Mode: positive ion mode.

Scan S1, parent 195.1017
m/z 149.097=100% 135.044=96%(C8H7O2+) 121.101=66% 107.086=57%(C8H11+) 135.081=57% 195.102=56%(C11H15O3+ (precursor)) 141.055=55%(C7H9O3+) 58.066=37% 177.091=35%(C11H13O2+) 55.018=31%(C3H3O+) 178.050=30% 93.070=19%(C7H9+) 150.055=19% 131.086=19%(C10H11+).
The ion is C11H15O3+. Confidence 0.92. Observed at 80 s.

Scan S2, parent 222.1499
m/z 222.149=100%(C13H20NO2+ (precursor)) 136.112=81%(C9H14N+) 87.044=44%(C4H7O2+) 83.086=17%(C6H11+) 111.081=9%(C7H11O+) 165.091=8%(C10H13O2+) 123.081=8% 137.116=8% 129.091=7%(C7H13O2+) 95.049=7%(C6H7O+) 99.044=7%(C5H7O2+) 163.112=6%(C11H15O+) 151.076=6%(C9H11O2+) 55.055=5%(C4H7+).
The ion is C13H20NO2+. Confidence 1.00. Observed at 98 s.

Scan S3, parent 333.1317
m/z 167.071=100%(C9H11O3+) 137.060=90%(C8H9O2+) 149.060=28%(C9H9O2+) 168.074=10% 138.063=8% 288.099=4% 281.139=3% 99.044=3% 150.063=3% 283.096=2% 162.055=2% 151.076=2% 95.050=2% 105.034=2%.
The ion is C18H21O6+. Confidence 1.00. Observed at 90 s.

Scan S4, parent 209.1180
m/z 155.107=100%(C9H15O2+) 151.076=86%(C9H11O2+) 109.065=75%(C7H9O+) 149.097=34% 99.044=22%(C5H7O2+) 149.060=15%(C9H9O2+) 123.081=15% 191.107=14%(C12H15O2+) 156.111=14% 111.081=13%(C7H11O+) 107.086=13%(C8H11+) 145.101=12%(C11H13+) 209.117=10%(C12H17O3+ (precursor)) 93.070=10%(C7H9+).
The ion is C12H17O3+. Confidence 1.00. Observed at 77 s.

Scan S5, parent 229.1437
m/z 95.049=100%(C6H7O+) 99.044=37%(C5H7O2+) 153.091=32%(C9H13O2+) 169.123=11%(C10H17O2+) 109.065=10%(C7H9O+) 96.053=7% 135.081=7% 151.112=5%(C10H15O+) 71.050=4%(C4H7O+) 154.095=4% 93.070=3% 193.086=3% 133.101=3% 211.133=3%.
Likely formula C12H20O4 ([M+H]+, ion C12H21O4+). Confidence 0.94. Observed at 96 s.

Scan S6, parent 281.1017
m/z 81.034=100%(C5H5O+) 263.092=84%(C14H15O5+) 221.081=57%(C12H13O4+) 204.079=24% 281.102=24%(C14H17O6+ (precursor)) 235.097=23%(C13H15O4+) 220.073=22% 191.071=21%(C11H11O3+) 209.081=18%(C11H13O4+) 185.081=16%(C9H13O4+) 223.096=16%(C12H15O4+) 219.066=15%(C12H11O4+) 264.095=14% 234.089=14%.
The ion is C14H17O6+. Confidence 0.99. Observed at 97 s.

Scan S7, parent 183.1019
m/z 125.060=100%(C7H9O2+) 99.044=92%(C5H7O2+) 165.091=81%(C10H13O2+) 137.096=61%(C9H13O+) 123.081=60% 183.102=56%(C10H15O3+ (precursor)) 97.065=40%(C6H9O+) 93.070=38%(C7H9+) 95.086=36%(C7H11+) 155.107=30%(C9H15O2+) 147.081=24%(C10H11O+) 119.086=20%(C9H11+) 127.076=19%(C7H11O2+) 109.101=16%(C8H13+).
The ion is C10H15O3+. Confidence 0.92. Observed at 84 s.

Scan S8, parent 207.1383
m/z 149.096=100% 155.107=48%(C9H15O2+) 207.138=33%(C13H19O2+ (precursor)) 165.128=16%(C11H17O+) 149.060=15%(C9H9O2+) 107.085=14%(C8H11+) 109.065=13%(C7H9O+) 95.049=12%(C6H7O+) 124.084=12% 147.081=11%(C10H11O+) 119.086=11%(C9H11+) 150.100=11% 123.080=10% 81.070=10%(C6H9+).
Likely formula C13H18O2 ([M+H]+, ion C13H19O2+). Confidence 0.92. Observed at 80 s.

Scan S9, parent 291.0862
m/z 139.039=100%(C7H7O3+) 123.044=50%(C7H7O2+) 147.044=17%(C9H7O2+) 165.055=17%(C9H9O3+) 207.066=8%(C11H11O4+) 140.043=8% 124.048=5% 291.087=4%(C15H15O6+ (precursor)) 161.060=4%(C10H9O2+) 179.071=3%(C10H11O3+) 95.049=3%(C6H7O+) 151.039=3%(C8H7O3+) 237.113=2% 119.050=2%(C8H7O+).
epicatechin, C15H14O6, [M+H]+, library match (level 2). SMILES Oc1cc(O)c2c(c1)OC(c1ccc(O)c(O)c1)C(O)C2 Ambiguous: 3`,4,4`,5,7-Pentahydroxyflavan (Oc1cc(O)c2c(c1)OC(c1ccc(O)c(O)c1)CC2O) fits too. (Phenylpropanoids and polyketides / Flavonoids). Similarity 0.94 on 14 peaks. Observed at 89 s.

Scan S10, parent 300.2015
m/z 89.060=100%(C4H9O2+ (piece *CCOCCO)) 133.086=54% 283.175=35%(C12H27O7+) 177.113=14% 284.179=5% 90.063=4% 134.090=3% 195.123=3% 239.149=3% 281.136=2% 107.071=2%.
C12H26O7, seen as [M+NH4]+; assigned to Hexaethylene glycol, OCCOCCOCCOCCOCCOCCO. Likely class: Organooxygen compounds. Confidence 0.94. Observed at 88 s.
Structure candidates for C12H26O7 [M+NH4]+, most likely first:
- Hexaethylene glycol, OCCOCCOCCOCCOCCOCCO: 94%
- something else: 6%

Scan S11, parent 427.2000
m/z 265.144=100%(C15H21O4+) 247.133=47%(C15H19O3+) 203.107=30%(C13H15O2+) 175.076=28%(C11H11O2+) 135.081=27% 225.111=23%(C12H17O4+) 140.069=20% 85.029=18%(C4H5O2+) 187.112=17%(C13H15O+) 266.147=17% 175.112=17%(C12H15O+) 201.128=17%(C14H17O+) 229.123=16%(C15H17O2+) 161.097=16%(C11H13O+).
Likely formula C21H30O9 ([M+H]+, ion C21H31O9+). Confidence 0.94. Observed at 86 s.

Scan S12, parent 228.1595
m/z 123.081=100% 165.092=71%(C10H13O2+) 151.076=61%(C9H11O2+) 109.065=48%(C7H9O+) 99.044=23%(C5H7O2+) 193.087=20% 107.086=16%(C8H11+) 149.096=16% 95.049=16%(C6H7O+) 125.060=16%(C7H9O2+) 95.086=15%(C7H11+) 147.081=14%(C10H11O+) 93.070=14%(C7H9+) 163.076=14%.
Likely formula C12H18O3 ([M+NH4]+, ion C12H22NO3+). Confidence 0.93. Observed at 74 s.

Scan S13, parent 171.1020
m/z 111.044=100%(C6H7O2+) 95.049=98%(C6H7O+) 148.977=74% 153.091=62%(C9H13O2+) 107.086=54%(C8H11+) 87.044=53%(C4H7O2+) 89.071=50% 130.967=44% 93.070=41%(C7H9+) 125.096=39% 109.065=36%(C7H9O+) 72.045=35% 111.081=35%(C7H11O+) 142.058=30%.
Likely formula C9H14O3 ([M+H]+, ion C9H15O3+). Confidence 0.96. Observed at 77 s.

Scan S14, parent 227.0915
m/z 167.071=100%(C9H11O3+) 178.063=63% 209.081=40%(C11H13O4+) 227.091=22%(C11H15O5+ (precursor)) 166.063=20% 195.066=19%(C10H11O4+) 181.086=18%(C10H13O3+) 139.076=18%(C8H11O2+) 125.060=15%(C7H9O2+) 168.074=11% 109.065=10%(C7H9O+) 152.047=9% 163.039=8%(C9H7O3+) 179.066=8%.
The ion is C11H15O5+. Confidence 1.00. Observed at 97 s.

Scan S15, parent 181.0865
m/z 181.086=100%(C10H13O3+ (precursor)) 135.081=79% 163.076=67%(C10H11O2+) 95.049=61%(C6H7O+) 99.044=59%(C5H7O2+) 93.070=28%(C7H9+) 123.081=26% 121.065=23%(C8H9O+) 153.091=22%(C9H13O2+) 111.081=20%(C7H11O+) 136.076=19% 107.086=18%(C8H11+) 139.076=18%(C8H11O2+) 121.101=13%.
The ion is C10H13O3+. Confidence 1.00. Observed at 99 s.

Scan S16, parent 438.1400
m/z 289.071=100%(C15H13O6+) 123.044=58%(C7H7O2+) 139.039=36%(C7H7O3+) 225.111=23%(C12H17O4+) 261.065=17% 163.039=16%(C9H7O3+) 290.074=15% 151.039=14%(C8H7O3+) 177.055=8%(C10H9O3+) 223.095=7%(C12H15O4+) 159.044=5%(C10H7O2+) 140.068=4% 187.039=4% 271.061=3%.
Likely formula C20H20O10 ([M+NH4]+, ion C20H24NO10+). Confidence 0.96. Observed at 79 s.

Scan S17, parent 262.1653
m/z 151.076=100%(C9H11O2+) 209.118=96%(C12H17O3+) 95.049=68%(C6H7O+) 127.076=58%(C7H11O2+) 99.044=52%(C5H7O2+) 109.065=50%(C7H9O+) 191.107=44%(C12H15O2+) 227.128=40%(C12H19O4+) 87.044=39%(C4H7O2+) 227.093=39% 83.050=32%(C5H7O+) 181.122=31%(C11H17O2+) 149.097=30% 97.065=26%(C6H9O+).
Likely formula C12H20O5 ([M+NH4]+, ion C12H24NO5+). Confidence 0.92. Observed at 74 s.

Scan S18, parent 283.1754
m/z 89.060=100%(C4H9O2+ (piece *CCOCCO)) 133.086=42% 177.113=7%(C8H17O4+ (piece *CCOCCOCCOCCO)) 265.142=6% 90.063=4% 134.090=3% 87.044=2%(C4H7O2+).
Hexaethylene glycol, C12H26O7, [M+H]+, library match (level 2). SMILES OCCOCCOCCOCCOCCOCCO. (Organic oxygen compounds > Organooxygen compounds). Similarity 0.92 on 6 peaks. Observed at 89 s.

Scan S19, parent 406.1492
m/z 303.086=100%(C16H15O6+) 151.039=64%(C8H7O3+) 104.071=45%(C4H10NO2+) 123.044=19%(C7H7O2+) 304.090=18% 87.044=11%(C4H7O2+) 139.039=10%(C7H7O3+) 147.044=7%(C9H7O2+) 193.050=6%(C10H9O4+) 181.050=6%(C9H9O4+) 152.043=5% 163.039=5%(C9H7O3+) 165.055=5%(C9H9O3+) 285.076=4%(C16H13O5+).
Likely formula C20H23NO8 ([M+H]+, ion C20H24NO8+). Likely class: Flavonoids. Confidence 0.95. Observed at 83 s.
Structure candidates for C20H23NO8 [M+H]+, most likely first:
- O=C(O)CCCNCc1c(O)cc(O)c2c1OC(c1ccc(O)c(O)c1)C(O)C2 (in silico): 20%
- something else: 80%

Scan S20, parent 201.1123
m/z 99.044=100%(C5H7O2+) 183.102=63%(C10H15O3+) 165.091=35%(C10H13O2+) 155.107=29%(C9H15O2+) 169.014=22% 137.096=22%(C9H13O+) 127.076=22%(C7H11O2+) 123.081=21% 81.070=20%(C6H9+) 141.091=18%(C8H13O2+) 95.086=17%(C7H11+) 125.060=13%(C7H9O2+) 119.086=10%(C9H11+) 71.050=9%(C4H7O+).
The ion is C10H17O4+. Confidence 1.00. Observed at 90 s.

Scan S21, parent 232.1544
m/z 179.107=100%(C11H15O2+) 197.118=29%(C11H17O3+) 161.097=16%(C11H13O+) 180.111=13% 107.049=10%(C7H7O+) 71.050=9% 133.101=5% 109.065=5%(C7H9O+) 137.096=4%(C9H13O+) 198.121=4% 95.049=4%(C6H7O+) 151.112=4% 87.044=3% 111.044=3%(C6H7O2+).
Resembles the [M+NH4]+ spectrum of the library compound (CC(C)(O)C1CC=C(CCO)C(O)C1, m/z 218.1751); the precursor differs by +O -H2. Ion C11H22NO4+, neutral C11H18O4. The link is tentative. Observed at 88 s.

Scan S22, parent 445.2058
m/z 265.144=100%(C15H21O4+) 247.133=38%(C15H19O3+) 203.107=24% 175.076=22%(C11H11O2+) 266.147=20% 140.068=16% 135.080=15% 175.112=15% 201.128=12%(C14H17O+) 187.112=11%(C13H15O+) 161.096=11%(C11H13O+) 229.123=10%(C15H17O2+) 217.122=10%(C14H17O2+) 119.086=9%(C9H11+).
[M+H]+ of C21H32O10; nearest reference CC(C=CC1(O)C2(C)COC1(C)CC(OC1OC(CO)C(O)C(O)C1O)C2)=CC(=O)O, or a close isomer. Belongs to Lipids and lipid-like molecules / Prenol lipids. Observed at 87 s.

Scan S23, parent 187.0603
m/z 155.034=100%(C7H7O4+) 127.039=49%(C6H7O3+) 141.055=19%(C7H9O3+) 151.076=19% 169.086=11% 109.065=11%(C7H9O+) 156.038=9% 111.044=9%(C6H7O2+) 123.081=8% 109.029=7%(C6H5O2+) 187.061=5%(C8H11O5+ (precursor)) 129.091=4% 140.079=4% 128.042=3%.
Likely formula C8H10O5 ([M+H]+, ion C8H11O5+). Confidence 0.96. Observed at 88 s.
Structure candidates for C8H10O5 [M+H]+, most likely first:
- 5,6-dimethoxybenzene-1,2,4-triol, COc1c(O)cc(O)c(O)c1OC: 8%
- 3,6-dimethoxybenzene-1,2,4-triol, COc1cc(O)c(OC)c(O)c1O (in silico): 7%
- 2,4-dimethoxybenzene-1,3,5-triol, COc1c(O)cc(O)c(OC)c1O: 4%
- 4R-Talactone B, COC(=O)CC1=C(O)C(=O)OC1C: 4%
- something else: 77%

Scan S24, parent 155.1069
m/z 99.044=100%(C5H7O2+) 97.065=70%(C6H9O+) 95.049=65%(C6H7O+) 155.107=62%(C9H15O2+ (precursor)) 95.086=55%(C7H11+) 71.050=40%(C4H7O+) 137.096=29%(C9H13O+) 93.070=28%(C7H9+) 109.101=28%(C8H13+) 109.065=26%(C7H9O+) 113.964=23% 81.070=21%(C6H9+) 67.055=20%(C5H7+) 96.053=19%.
The ion is C9H15O2+. Confidence 1.00. Observed at 82 s.

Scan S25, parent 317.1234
m/z 194.058=100% 209.081=69%(C11H13O4+) 197.081=65%(C10H13O4+) 263.092=36%(C14H15O5+) 182.058=29% 167.071=28%(C9H11O3+) 185.081=23%(C9H13O4+) 178.063=20% 281.102=19%(C14H17O6+) 81.034=18%(C5H5O+) 251.092=17%(C13H15O5+) 235.097=16%(C13H15O4+) 195.062=16% 227.092=15%(C11H15O5+).
Likely formula C14H20O8 ([M+H]+, ion C14H21O8+). Confidence 0.97. Observed at 99 s.

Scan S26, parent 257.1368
m/z 257.136=100%(C13H21O5+ (precursor)) 239.127=12%(C13H19O4+) 140.069=6% 99.044=6%(C5H7O2+) 109.065=5%(C7H9O+) 195.102=4%(C11H15O3+) 123.081=4% 95.049=4%(C6H7O+) 221.082=4% 97.065=3%(C6H9O+) 95.086=3%(C7H11+) 165.091=3%(C10H13O2+) 177.091=3%(C11H13O2+) 193.086=3%(C11H13O3+).
The ion is C13H21O5+. This ion alone may not settle the call. Confidence 0.94. Observed at 75 s.

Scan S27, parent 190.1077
m/z 173.081=100%(C8H13O4+) 137.060=98%(C8H9O2+) 155.071=40%(C8H11O3+) 147.117=25% 127.076=18%(C7H11O2+) 109.065=17%(C7H9O+) 81.070=13%(C6H9+) 174.085=11% 138.063=10% 111.044=10%(C6H7O2+) 171.117=9% 167.978=6% 105.070=6% 145.102=5%.
Likely formula C8H12O4 ([M+NH4]+, ion C8H16NO4+). Confidence 0.94. Observed at 70 s.

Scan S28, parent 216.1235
m/z 181.086=100%(C10H13O3+) 99.044=53%(C5H7O2+) 139.076=28%(C8H11O2+) 153.091=26%(C9H13O2+) 163.076=20%(C10H11O2+) 95.049=19%(C6H7O+) 135.081=18% 93.070=16%(C7H9+) 111.081=15%(C7H11O+) 101.060=15%(C5H9O2+) 199.097=14%(C10H15O4+) 107.086=12%(C8H11+) 109.065=12%(C7H9O+) 182.090=10%.
The ion is C10H18NO4+. Confidence 1.00. Observed at 75 s.

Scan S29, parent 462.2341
m/z 265.144=100%(C15H21O4+) 247.133=36%(C15H19O3+) 266.147=17% 203.107=14%(C13H15O2+) 175.076=13%(C11H11O2+) 135.081=12% 217.123=9%(C14H17O2+) 229.123=9%(C15H17O2+) 187.112=9%(C13H15O+) 201.128=9%(C14H17O+) 161.097=7%(C11H13O+) 165.091=7%(C10H13O2+) 175.112=7%(C12H15O+) 211.112=6%(C15H15O+).
Likely formula C21H32O10 ([M+NH4]+, ion C21H36NO10+). Likely class: Prenol lipids. Confidence 0.99. Observed at 85 s.
Structure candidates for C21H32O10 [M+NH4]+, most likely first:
- dihydrophaseic acid 4-O-glucoside, CC(C=CC1(O)C2(C)COC1(C)CC(OC1OC(CO)C(O)C(O)C1O)C2)=CC(=O)O: 28%
- CC1C2(OC3OC(CO)C(O)C(O)C3O)CC34CC(=O)OC3(CC(O)C4C)C1(C)CO2: 5%
- something else: 67%

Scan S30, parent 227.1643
m/z 125.096=100% 109.101=58%(C8H13+) 151.112=49%(C10H15O+) 123.081=48% 99.044=43%(C5H7O2+) 209.154=35%(C13H21O2+) 109.065=32%(C7H9O+) 125.060=29%(C7H9O2+) 71.050=28%(C4H7O+) 147.081=25%(C10H11O+) 151.076=25% 167.071=24% 107.086=24%(C8H11+) 149.096=24%.
Likely formula C13H22O3 ([M+H]+, ion C13H23O3+). Confidence 0.99. Observed at 89 s.

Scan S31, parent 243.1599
m/z 95.049=100%(C6H7O+) 149.097=40% 153.091=35%(C9H13O2+) 109.065=27%(C7H9O+) 99.044=27%(C5H7O2+) 207.138=21%(C13H19O2+) 123.081=21% 107.086=14%(C8H11+) 121.101=12% 125.096=11% 225.149=11%(C13H21O3+) 141.091=10%(C8H13O2+) 119.086=10%(C9H11+) 167.107=9%(C10H15O2+).
Likely formula C13H22O4 ([M+H]+, ion C13H23O4+). Confidence 0.91. Observed at 80 s.

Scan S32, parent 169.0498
m/z 141.055=100%(C7H9O3+) 169.050=56%(C8H9O4+ (precursor)) 123.081=37% 109.029=35%(C6H5O2+) 95.086=24% 126.031=19% 142.058=9% 151.076=9% 81.070=8%(C6H9+) 79.055=7%(C6H7+) 81.034=7%(C5H5O+) 154.026=6% 105.070=6% 111.044=5%(C6H7O2+).
Likely formula C8H8O4 ([M+H]+, ion C8H9O4+). Confidence 0.97. Observed at 82 s.
Structure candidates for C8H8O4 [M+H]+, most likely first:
- 2,6-Dimethoxyquinone, COC1=CC(=O)C=C(OC)C1=O: 18%
- 2,5-Dimethoxy-1,4-benzoquinone, COC1=CC(=O)C(OC)=CC1=O: 14%
- 4,5-dimethoxycyclohexa-3,5-diene-1,2-dione, COC1=CC(=O)C(=O)C=C1OC: 5%
- 3,5-dimethoxycyclohexa-3,5-diene-1,2-dione, COC1=CC(=O)C(=O)C(OC)=C1: 4%
- something else: 59%

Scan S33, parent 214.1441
m/z 153.091=100%(C9H13O2+) 135.081=76% 95.049=73%(C6H7O+) 109.065=56%(C7H9O+) 95.086=53%(C7H11+) 93.070=48%(C7H9+) 107.086=45%(C8H11+) 179.107=42%(C11H15O2+) 149.097=41% 167.107=39%(C10H15O2+) 85.065=39%(C5H9O+) 195.102=38% 125.096=37% 99.044=27%(C5H7O2+).
Likely formula C11H16O3 ([M+NH4]+, ion C11H20NO3+). Confidence 0.95. Observed at 89 s.

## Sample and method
Sample origin: Homo sapiens
Mass spectrometer: Q Exactive
Sample metadata: time: day 7; material: arm skin swab; method: C18 reverse phase, positive ESI, Q Exactive; extract: ethanol-water (9:1)
